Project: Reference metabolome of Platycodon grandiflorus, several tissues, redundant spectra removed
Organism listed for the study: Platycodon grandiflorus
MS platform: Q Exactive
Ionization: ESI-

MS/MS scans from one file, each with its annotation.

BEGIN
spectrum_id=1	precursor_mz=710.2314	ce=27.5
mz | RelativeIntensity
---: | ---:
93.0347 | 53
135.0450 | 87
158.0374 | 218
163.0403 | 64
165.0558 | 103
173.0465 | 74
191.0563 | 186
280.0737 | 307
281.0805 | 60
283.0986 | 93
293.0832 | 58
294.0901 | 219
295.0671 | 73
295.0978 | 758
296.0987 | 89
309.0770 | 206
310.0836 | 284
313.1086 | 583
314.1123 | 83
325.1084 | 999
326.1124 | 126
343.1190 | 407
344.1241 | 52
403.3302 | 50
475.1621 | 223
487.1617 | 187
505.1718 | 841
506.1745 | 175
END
Unknown.

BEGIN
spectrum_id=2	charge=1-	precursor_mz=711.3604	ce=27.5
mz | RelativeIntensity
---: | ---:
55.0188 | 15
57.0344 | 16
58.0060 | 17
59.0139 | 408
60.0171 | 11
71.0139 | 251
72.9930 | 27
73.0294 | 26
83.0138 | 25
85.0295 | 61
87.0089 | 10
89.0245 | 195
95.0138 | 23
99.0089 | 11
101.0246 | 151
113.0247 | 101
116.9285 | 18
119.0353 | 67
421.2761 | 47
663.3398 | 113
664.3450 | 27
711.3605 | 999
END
Ion C36H55O14-, likely [M-H]- of C36H56O14; structure open.
Peaks:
- m/z 59.0139 C2H3O2-
- m/z 71.0139 C3H3O2-
- m/z 72.9930 C2HO3-
- m/z 73.0294 C3H5O2-
- m/z 83.0138 C4H3O2-
- m/z 85.0295 C4H5O2-
- m/z 89.0245 C3H5O3-
- m/z 95.0138 C5H3O2-
- m/z 101.0246 C4H5O3-
- m/z 113.0247 C5H5O3-
- m/z 119.0353 C4H7O4-
- m/z 421.2761 C28H37O3-
- m/z 663.3398 C35H51O12- (CH4O2 lost)
- m/z 711.3605 C36H55O14- (precursor)

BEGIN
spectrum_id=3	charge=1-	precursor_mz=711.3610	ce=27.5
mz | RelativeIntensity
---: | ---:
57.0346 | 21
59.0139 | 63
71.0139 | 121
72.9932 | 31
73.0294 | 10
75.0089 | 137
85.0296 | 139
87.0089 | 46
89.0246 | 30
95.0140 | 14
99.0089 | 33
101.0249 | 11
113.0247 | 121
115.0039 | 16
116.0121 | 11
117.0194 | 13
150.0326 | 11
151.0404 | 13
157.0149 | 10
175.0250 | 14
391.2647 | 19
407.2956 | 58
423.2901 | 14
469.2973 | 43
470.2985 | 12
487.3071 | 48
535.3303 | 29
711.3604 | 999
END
Ion C36H55O14-, likely [M-H]- of C36H56O14; structure open.
Peaks:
- m/z 57.0346 C3H5O-
- m/z 59.0139 C2H3O2-
- m/z 71.0139 C3H3O2-
- m/z 72.9932 C2HO3-
- m/z 73.0294 C3H5O2-
- m/z 75.0089 C2H3O3-
- m/z 85.0296 C4H5O2-
- m/z 87.0089 C3H3O3-
- m/z 89.0246 C3H5O3-
- m/z 95.0140 C5H3O2-
- m/z 99.0089 C4H3O3-
- m/z 101.0249 C4H5O3-
- m/z 113.0247 C5H5O3-
- m/z 115.0039 C4H3O4-
- m/z 117.0194 C4H5O4-
- m/z 151.0404 C8H7O3-
- m/z 157.0149 C6H5O5-
- m/z 175.0250 C6H7O6-
- m/z 391.2647 C27H35O2-
- m/z 407.2956 C28H39O2-
- m/z 423.2901 C28H39O3-
- m/z 469.2973 C29H41O5-
- m/z 487.3071 C29H43O6-
- m/z 535.3303 C30H47O8-
- m/z 711.3604 C36H55O14- (precursor)

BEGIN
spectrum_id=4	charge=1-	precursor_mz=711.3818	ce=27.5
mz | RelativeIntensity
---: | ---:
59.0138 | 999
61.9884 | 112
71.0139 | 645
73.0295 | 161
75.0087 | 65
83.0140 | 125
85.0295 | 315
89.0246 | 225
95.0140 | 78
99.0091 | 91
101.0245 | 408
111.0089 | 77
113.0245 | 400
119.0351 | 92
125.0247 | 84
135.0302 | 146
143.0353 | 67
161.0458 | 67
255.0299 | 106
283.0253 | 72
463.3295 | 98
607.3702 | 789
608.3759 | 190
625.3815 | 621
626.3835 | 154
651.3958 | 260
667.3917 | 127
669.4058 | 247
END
Composition C33H59O16-; not identified further.
Peaks:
- m/z 59.0138 C2H3O2-
- m/z 71.0139 C3H3O2-
- m/z 73.0295 C3H5O2-
- m/z 75.0087 C2H3O3-
- m/z 83.0140 C4H3O2-
- m/z 85.0295 C4H5O2-
- m/z 89.0246 C3H5O3-
- m/z 95.0140 C5H3O2-
- m/z 99.0091 C4H3O3-
- m/z 101.0245 C4H5O3-
- m/z 111.0089 C5H3O3-
- m/z 113.0245 C5H5O3-
- m/z 119.0351 C4H7O4-
- m/z 125.0247 C6H5O3-
- m/z 135.0302 C4H7O5-
- m/z 143.0353 C6H7O4-
- m/z 161.0458 C6H9O5-
- m/z 463.3295 C24H47O8-
- m/z 607.3702 C30H55O12-
- m/z 625.3815 C30H57O13- (C3H2O3 lost)
- m/z 667.3917 C32H59O14- (CO2 lost)

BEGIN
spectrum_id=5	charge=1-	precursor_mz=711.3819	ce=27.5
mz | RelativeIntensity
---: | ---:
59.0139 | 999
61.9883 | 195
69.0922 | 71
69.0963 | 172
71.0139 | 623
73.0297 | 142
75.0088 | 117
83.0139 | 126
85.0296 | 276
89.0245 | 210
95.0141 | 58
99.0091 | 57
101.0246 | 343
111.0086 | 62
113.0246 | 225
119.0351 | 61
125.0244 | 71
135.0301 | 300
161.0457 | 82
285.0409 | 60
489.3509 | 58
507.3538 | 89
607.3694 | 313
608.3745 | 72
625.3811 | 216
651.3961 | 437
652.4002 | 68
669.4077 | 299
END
Composition C33H59O16-; not identified further.
Peaks:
- m/z 59.0139 C2H3O2-
- m/z 71.0139 C3H3O2-
- m/z 73.0297 C3H5O2-
- m/z 75.0088 C2H3O3-
- m/z 83.0139 C4H3O2-
- m/z 85.0296 C4H5O2-
- m/z 89.0245 C3H5O3-
- m/z 95.0141 C5H3O2-
- m/z 99.0091 C4H3O3-
- m/z 101.0246 C4H5O3-
- m/z 111.0086 C5H3O3-
- m/z 113.0246 C5H5O3-
- m/z 119.0351 C4H7O4-
- m/z 125.0244 C6H5O3-
- m/z 135.0301 C4H7O5-
- m/z 161.0457 C6H9O5-
- m/z 285.0409 C15H9O6-
- m/z 507.3538 C26H51O9-
- m/z 607.3694 C30H55O12-
- m/z 625.3811 C30H57O13- (C3H2O3 lost)

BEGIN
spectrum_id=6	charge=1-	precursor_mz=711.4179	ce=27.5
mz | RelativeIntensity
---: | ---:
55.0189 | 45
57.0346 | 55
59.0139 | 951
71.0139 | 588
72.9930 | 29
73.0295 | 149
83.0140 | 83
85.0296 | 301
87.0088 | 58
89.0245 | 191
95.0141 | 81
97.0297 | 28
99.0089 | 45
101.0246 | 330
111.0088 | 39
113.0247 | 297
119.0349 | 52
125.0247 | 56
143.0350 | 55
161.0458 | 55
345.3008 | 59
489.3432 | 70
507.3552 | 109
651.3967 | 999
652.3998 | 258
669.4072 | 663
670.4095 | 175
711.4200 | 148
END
Composition C34H63O15-; not identified further.
Peaks:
- m/z 55.0189 C3H3O-
- m/z 57.0346 C3H5O-
- m/z 59.0139 C2H3O2-
- m/z 71.0139 C3H3O2-
- m/z 73.0295 C3H5O2-
- m/z 83.0140 C4H3O2-
- m/z 85.0296 C4H5O2-
- m/z 87.0088 C3H3O3-
- m/z 89.0245 C3H5O3-
- m/z 95.0141 C5H3O2-
- m/z 99.0089 C4H3O3-
- m/z 101.0246 C4H5O3-
- m/z 113.0247 C5H5O3-
- m/z 119.0349 C4H7O4-
- m/z 125.0247 C6H5O3-
- m/z 143.0350 C6H7O4-
- m/z 161.0458 C6H9O5-
- m/z 345.3008 C20H41O4-
- m/z 489.3432 C26H49O8-
- m/z 507.3552 C26H51O9-
- m/z 651.3967 C32H59O13- (C2H4O2 lost)
- m/z 669.4072 C32H61O14- (C2H2O lost)
- m/z 711.4200 C34H63O15- (precursor)

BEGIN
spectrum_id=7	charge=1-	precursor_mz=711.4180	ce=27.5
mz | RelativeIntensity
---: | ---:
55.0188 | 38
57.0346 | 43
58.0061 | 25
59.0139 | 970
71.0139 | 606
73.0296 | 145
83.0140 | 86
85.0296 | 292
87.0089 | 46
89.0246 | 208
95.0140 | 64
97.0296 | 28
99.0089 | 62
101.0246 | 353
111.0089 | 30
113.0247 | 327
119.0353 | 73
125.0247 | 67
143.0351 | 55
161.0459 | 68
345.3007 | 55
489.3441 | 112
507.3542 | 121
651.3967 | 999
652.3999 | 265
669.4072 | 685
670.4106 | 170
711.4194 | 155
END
Composition C34H63O15-; not identified further.
Peaks:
- m/z 57.0346 C3H5O-
- m/z 59.0139 C2H3O2-
- m/z 71.0139 C3H3O2-
- m/z 73.0296 C3H5O2-
- m/z 83.0140 C4H3O2-
- m/z 85.0296 C4H5O2-
- m/z 87.0089 C3H3O3-
- m/z 89.0246 C3H5O3-
- m/z 95.0140 C5H3O2-
- m/z 99.0089 C4H3O3-
- m/z 101.0246 C4H5O3-
- m/z 113.0247 C5H5O3-
- m/z 119.0353 C4H7O4-
- m/z 125.0247 C6H5O3-
- m/z 143.0351 C6H7O4-
- m/z 161.0459 C6H9O5-
- m/z 489.3441 C26H49O8-
- m/z 507.3542 C26H51O9-
- m/z 651.3967 C32H59O13- (C2H4O2 lost)
- m/z 669.4072 C32H61O14- (C2H2O lost)
- m/z 711.4194 C34H63O15- (precursor)

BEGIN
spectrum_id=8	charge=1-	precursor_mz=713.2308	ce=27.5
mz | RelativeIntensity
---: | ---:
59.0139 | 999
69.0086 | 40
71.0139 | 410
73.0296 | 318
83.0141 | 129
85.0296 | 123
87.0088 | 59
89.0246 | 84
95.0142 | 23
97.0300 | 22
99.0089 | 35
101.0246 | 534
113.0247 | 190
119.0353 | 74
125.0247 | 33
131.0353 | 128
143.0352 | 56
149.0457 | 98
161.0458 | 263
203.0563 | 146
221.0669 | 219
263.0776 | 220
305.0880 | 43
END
Ion formula probably C32H41O18-.
Peaks:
- m/z 59.0139 C2H3O2-
- m/z 71.0139 C3H3O2-
- m/z 73.0296 C3H5O2-
- m/z 83.0141 C4H3O2-
- m/z 85.0296 C4H5O2-
- m/z 87.0088 C3H3O3-
- m/z 89.0246 C3H5O3-
- m/z 101.0246 C4H5O3-
- m/z 113.0247 C5H5O3-
- m/z 119.0353 C4H7O4-
- m/z 131.0353 C5H7O4-
- m/z 143.0352 C6H7O4-
- m/z 149.0457 C5H9O5-
- m/z 161.0458 C6H9O5-
- m/z 203.0563 C8H11O6-
- m/z 221.0669 C8H13O7-
- m/z 263.0776 C10H15O8-
- m/z 305.0880 C12H17O9-

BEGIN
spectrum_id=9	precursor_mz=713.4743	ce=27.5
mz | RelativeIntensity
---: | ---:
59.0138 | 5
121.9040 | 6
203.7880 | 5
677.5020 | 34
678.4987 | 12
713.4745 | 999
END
Unassigned.

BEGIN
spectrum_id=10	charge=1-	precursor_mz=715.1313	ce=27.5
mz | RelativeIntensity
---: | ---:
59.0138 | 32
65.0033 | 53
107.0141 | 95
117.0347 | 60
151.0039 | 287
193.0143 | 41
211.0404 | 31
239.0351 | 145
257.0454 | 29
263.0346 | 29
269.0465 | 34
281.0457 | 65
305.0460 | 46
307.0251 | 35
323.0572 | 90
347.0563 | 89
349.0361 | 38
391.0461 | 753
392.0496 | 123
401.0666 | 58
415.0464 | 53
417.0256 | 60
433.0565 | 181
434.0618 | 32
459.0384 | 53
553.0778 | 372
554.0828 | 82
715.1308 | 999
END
Ion C36H27O16-, likely [M-H]- of C36H28O16; structure open.
Peaks:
- m/z 59.0138 C2H3O2-
- m/z 65.0033 C4HO-
- m/z 117.0347 C8H5O-
- m/z 193.0143 C9H5O5-
- m/z 211.0404 C13H7O3-
- m/z 269.0465 C15H9O5-
- m/z 281.0457 C16H9O5-
- m/z 323.0572 C18H11O6-
- m/z 347.0563 C20H11O6-
- m/z 391.0461 C21H11O8-
- m/z 401.0666 C23H13O7-
- m/z 433.0565 C23H13O9-
- m/z 553.0778 C30H17O11-
- m/z 715.1308 C36H27O16- (precursor)

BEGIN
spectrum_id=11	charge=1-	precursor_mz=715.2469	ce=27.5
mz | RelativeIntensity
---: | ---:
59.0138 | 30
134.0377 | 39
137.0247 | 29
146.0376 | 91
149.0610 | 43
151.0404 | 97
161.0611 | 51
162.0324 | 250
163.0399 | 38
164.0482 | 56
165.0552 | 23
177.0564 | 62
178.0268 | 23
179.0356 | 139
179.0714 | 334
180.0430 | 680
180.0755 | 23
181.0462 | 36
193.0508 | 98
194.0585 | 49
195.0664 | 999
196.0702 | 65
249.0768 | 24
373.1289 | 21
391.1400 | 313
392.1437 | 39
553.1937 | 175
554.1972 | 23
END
Ion C32H43O18-, likely [M-H]- of C32H44O18; structure open.
Peaks:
- m/z 149.0610 C9H9O2-
- m/z 151.0404 C8H7O3-
- m/z 161.0611 C10H9O2-
- m/z 162.0324 C9H6O3-•
- m/z 177.0564 C10H9O3-
- m/z 179.0356 C9H7O4-
- m/z 179.0714 C10H11O3-
- m/z 180.0430 C9H8O4-•
- m/z 193.0508 C10H9O4-
- m/z 195.0664 C10H11O4-
- m/z 391.1400 C20H23O8-
- m/z 553.1937 C26H33O13-

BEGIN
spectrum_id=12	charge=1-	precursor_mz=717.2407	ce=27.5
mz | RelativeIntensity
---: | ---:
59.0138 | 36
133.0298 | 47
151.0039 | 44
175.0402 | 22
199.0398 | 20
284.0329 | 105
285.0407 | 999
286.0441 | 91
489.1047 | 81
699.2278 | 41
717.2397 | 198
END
Ion C35H41O16-, likely [M-H]- of C35H42O16; structure open.
Peaks:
- m/z 133.0298 C8H5O2-
- m/z 284.0329 C15H8O6-•
- m/z 285.0407 C15H9O6-
- m/z 489.1047 C23H21O12-
- m/z 717.2397 C35H41O16- (precursor)
